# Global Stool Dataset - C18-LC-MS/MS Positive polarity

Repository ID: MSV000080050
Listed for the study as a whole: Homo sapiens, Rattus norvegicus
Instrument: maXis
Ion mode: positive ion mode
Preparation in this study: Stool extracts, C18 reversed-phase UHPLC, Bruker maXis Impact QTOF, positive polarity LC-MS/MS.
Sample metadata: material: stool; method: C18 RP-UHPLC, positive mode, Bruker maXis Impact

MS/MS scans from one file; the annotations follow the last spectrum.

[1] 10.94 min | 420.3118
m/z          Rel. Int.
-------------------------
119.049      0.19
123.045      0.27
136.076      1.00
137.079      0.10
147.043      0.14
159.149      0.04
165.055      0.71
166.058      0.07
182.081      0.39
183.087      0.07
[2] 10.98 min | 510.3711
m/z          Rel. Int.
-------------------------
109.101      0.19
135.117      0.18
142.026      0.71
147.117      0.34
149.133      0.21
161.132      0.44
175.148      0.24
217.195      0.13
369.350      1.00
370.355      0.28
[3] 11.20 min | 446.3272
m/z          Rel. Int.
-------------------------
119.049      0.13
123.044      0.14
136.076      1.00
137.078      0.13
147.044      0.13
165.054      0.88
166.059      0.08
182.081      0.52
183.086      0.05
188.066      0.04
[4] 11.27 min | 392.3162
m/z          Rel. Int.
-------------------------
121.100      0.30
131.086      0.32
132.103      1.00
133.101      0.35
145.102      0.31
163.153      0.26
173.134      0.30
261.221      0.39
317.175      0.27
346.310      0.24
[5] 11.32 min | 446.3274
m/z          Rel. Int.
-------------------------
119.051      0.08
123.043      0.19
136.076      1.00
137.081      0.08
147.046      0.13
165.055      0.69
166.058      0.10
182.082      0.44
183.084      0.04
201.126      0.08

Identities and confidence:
1 (420.3118): Putatively Tyr-C16:0 (C25H41NO4, [M+H]+): CCCCCCCCCCCCCCCC(=O)NC(Cc1ccc(O)cc1)C(=O)O The spectrum does not place double bonds or branches.
Annotated peaks: 182.081: C9H12NO3+ | 165.055: C9H9O3+ | 147.043: C9H7O2+ | 136.076: C8H10NO+ | 123.045: C7H7O2+ | 119.049: C8H7O+
2 (510.3711): Level 3: C29H52NO4P | [M+H]+ | CC(C)CCCC(C)C1CCC2C3CC=C4CC(OP(=O)(O)OCCN)CCC4(C)C3CCC12C or isomer.
Annotated peaks: 369.350: C27H45+ | 217.195: C16H25+ | 175.148: C13H19+ | 161.132: C12H17+ | 149.133: C11H17+ | 147.117: C11H15+ | 142.026: C2H9NO4P+ | 135.117: C10H15+ | 109.101: C8H13+
3 (446.3272): Composition C27H44NO4+; not identified further.
Annotated peaks: 182.081: C9H12NO3+ | 165.054: C9H9O3+ | 147.044: C9H7O2+ | 136.076: C8H10NO+ | 123.044: C7H7O2+ | 119.049: C8H7O+
4 (392.3162): Likely formula C24H41NO3 ([M+H]+, ion C24H42NO3+).
Annotated peaks: 346.310: C23H40NO+ loss of CH2O2 | 261.221: C18H29O+ | 173.134: C13H17+ | 145.102: C11H13+ | 133.101: C10H13+ | 132.103: C6H14NO2+ | 131.086: C10H11+ | 121.100: C9H13+
5 (446.3274): Composition C27H44NO4+; not identified further.
Annotated peaks: 201.126: C14H17O+ | 182.082: C9H12NO3+ | 165.055: C9H9O3+ | 136.076: C8H10NO+ | 123.043: C7H7O2+
